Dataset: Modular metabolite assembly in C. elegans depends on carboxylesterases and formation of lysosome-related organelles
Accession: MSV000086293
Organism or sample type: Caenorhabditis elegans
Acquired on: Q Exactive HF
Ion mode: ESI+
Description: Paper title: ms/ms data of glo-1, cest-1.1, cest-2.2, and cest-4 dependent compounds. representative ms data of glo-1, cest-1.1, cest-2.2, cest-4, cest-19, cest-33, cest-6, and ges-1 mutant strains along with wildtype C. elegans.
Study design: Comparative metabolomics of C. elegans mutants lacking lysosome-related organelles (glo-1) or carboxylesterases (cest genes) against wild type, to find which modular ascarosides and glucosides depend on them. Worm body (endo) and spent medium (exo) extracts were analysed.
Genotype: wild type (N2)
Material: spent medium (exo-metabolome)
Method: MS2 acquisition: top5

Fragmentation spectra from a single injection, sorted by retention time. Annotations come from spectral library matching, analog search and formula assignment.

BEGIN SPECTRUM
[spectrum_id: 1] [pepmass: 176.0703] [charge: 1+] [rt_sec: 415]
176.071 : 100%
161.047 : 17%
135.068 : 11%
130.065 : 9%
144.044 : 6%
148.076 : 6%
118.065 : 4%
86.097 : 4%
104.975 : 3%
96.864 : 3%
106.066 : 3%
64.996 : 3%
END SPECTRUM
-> Likely formula C10H9NO2 ([M+H]+, ion C10H10NO2+).
Peaks:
176.071 precursor
161.047 C9H7NO2+•
148.076 C9H10NO+ (loss of CO)
144.044 C9H6NO+ (loss of CH4O)
135.068 C8H9NO+•
130.065 C9H8N+ (loss of CH2O2)
118.065 C8H8N+ (loss of C2H2O2)

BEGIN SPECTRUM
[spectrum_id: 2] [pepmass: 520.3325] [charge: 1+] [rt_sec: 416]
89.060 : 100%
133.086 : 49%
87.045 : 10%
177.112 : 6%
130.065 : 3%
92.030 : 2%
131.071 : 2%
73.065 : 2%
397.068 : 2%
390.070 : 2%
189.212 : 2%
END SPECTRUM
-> C22H46O12, seen as [M+NH4]+. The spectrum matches undecaethylene glycol, OCCOCCOCCOCCOCCOCCOCCOCCOCCOCCOCCO (MSI level 2). Belongs to Organooxygen compounds.
Peaks:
177.112 C8H17O4+ (*CCOCCOCCOCCO)
133.086 C6H13O3+ (*CCOCCOCCO)
131.071 C6H11O3+
89.060 C4H9O2+ (*CCOCCO)
87.045 C4H7O2+
73.065 C4H9O+

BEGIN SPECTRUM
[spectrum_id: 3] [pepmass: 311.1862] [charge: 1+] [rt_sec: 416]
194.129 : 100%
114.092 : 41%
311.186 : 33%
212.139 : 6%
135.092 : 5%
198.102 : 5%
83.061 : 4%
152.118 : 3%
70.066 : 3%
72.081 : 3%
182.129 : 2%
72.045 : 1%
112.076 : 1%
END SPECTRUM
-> Formula only (level 4): C18H22N4O, [M+H]+.
Peaks:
311.186 precursor
198.102 C12H12N3+
194.129 C10H16N3O+
135.092 C8H11N2+
114.092 C6H12NO+

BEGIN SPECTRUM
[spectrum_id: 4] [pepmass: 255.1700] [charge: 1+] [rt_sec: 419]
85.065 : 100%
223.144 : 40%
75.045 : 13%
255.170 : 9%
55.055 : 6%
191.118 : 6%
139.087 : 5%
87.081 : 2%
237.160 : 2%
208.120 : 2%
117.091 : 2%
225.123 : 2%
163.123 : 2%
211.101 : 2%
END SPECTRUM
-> Likely formula C13H22N2O3 ([M+H]+, ion C13H23N2O3+).
Peaks:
255.170 precursor
223.144 C12H19N2O2+ (loss of CH4O)
191.118 C11H15N2O+ (loss of C2H8O2)
139.087 C7H11N2O+
85.065 C5H9O+
75.045 C3H7O2+
55.055 C4H7+

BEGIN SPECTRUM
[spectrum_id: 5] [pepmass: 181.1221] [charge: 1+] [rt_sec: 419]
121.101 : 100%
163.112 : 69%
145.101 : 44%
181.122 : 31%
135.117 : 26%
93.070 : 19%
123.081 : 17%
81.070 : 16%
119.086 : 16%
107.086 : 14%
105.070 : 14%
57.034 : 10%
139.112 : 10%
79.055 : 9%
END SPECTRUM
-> Tentative: Dihydroactinidiolide (C11H16O2, [M+H]+), CC1(C)CCCC2(C)OC(=O)C=C12, or a close isomer. Compound class: Organoheterocyclic compounds > Benzofurans.
Peaks:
181.122 precursor
163.112 C11H15O+ (loss of H2O)
145.101 C11H13+ (loss of 2 H2O)
135.117 C10H15+ (loss of CH2O2)
123.081 C8H11O+ (loss of C3H6O)
121.101 C9H13+ (loss of C2H4O2)
119.086 C9H11+ (loss of C2H6O2)
107.086 C8H11+ (loss of C3H6O2)
105.070 C8H9+ (loss of C3H8O2)
93.070 C7H9+ (loss of C4H8O2)
81.070 C6H9+
79.055 C6H7+

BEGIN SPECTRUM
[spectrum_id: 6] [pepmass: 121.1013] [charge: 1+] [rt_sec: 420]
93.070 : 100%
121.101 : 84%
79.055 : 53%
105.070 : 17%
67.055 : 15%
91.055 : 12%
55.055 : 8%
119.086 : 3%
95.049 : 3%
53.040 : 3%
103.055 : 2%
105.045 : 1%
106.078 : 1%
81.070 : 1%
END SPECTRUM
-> Ion formula C9H13+; adduct and structure open.
Peaks:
121.101 precursor
105.070 C8H9+ (loss of CH4)
93.070 C7H9+ (loss of C2H4)
91.055 C7H7+ (loss of C2H6)
79.055 C6H7+ (loss of C3H6)
67.055 C5H7+ (loss of C4H6)
55.055 C4H7+ (loss of C5H6)

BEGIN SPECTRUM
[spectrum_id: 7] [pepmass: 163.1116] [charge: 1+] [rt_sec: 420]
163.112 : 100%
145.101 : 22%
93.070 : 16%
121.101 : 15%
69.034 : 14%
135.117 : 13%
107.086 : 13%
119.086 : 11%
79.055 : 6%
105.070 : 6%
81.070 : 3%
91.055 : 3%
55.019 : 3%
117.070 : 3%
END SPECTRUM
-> Level 3: related to the [M+H-H2O]+ ion of 3-(2-methylpropyl)-3a,4,5,6-tetrahydro-2-benzofuran-1(3h)-one, CC(C)CC1OC(=O)C2=CCCCC21, with -CH2 (-14.0157 Da). Ion formula C11H15O+. The formula is firmer than the structure. Co-elutes with 5, which gives this ion as a fragment: possibly formed in the source.
Peaks:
163.112 precursor
145.101 C11H13+ (loss of H2O)
135.117 C10H15+ (loss of CO)
121.101 C9H13+ (loss of C2H2O)
119.086 C9H11+ (loss of C2H4O)
117.070 C9H9+ (loss of C2H6O)
107.086 C8H11+ (loss of C3H4O)
105.070 C8H9+ (loss of C3H6O)
93.070 C7H9+ (loss of C4H6O)
91.055 C7H7+ (loss of C4H8O)
81.070 C6H9+ (loss of C5H6O)
79.055 C6H7+ (loss of C5H8O)
69.034 C4H5O+ (loss of C7H10)
55.019 C3H3O+

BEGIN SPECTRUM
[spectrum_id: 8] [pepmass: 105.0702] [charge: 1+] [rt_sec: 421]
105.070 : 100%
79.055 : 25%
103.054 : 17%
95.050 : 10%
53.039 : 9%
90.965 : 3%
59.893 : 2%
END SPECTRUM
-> Ion formula C8H9+; adduct and structure open.
Peaks:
105.070 precursor
79.055 C6H7+ (loss of C2H2)
53.039 C4H5+ (loss of C4H4)
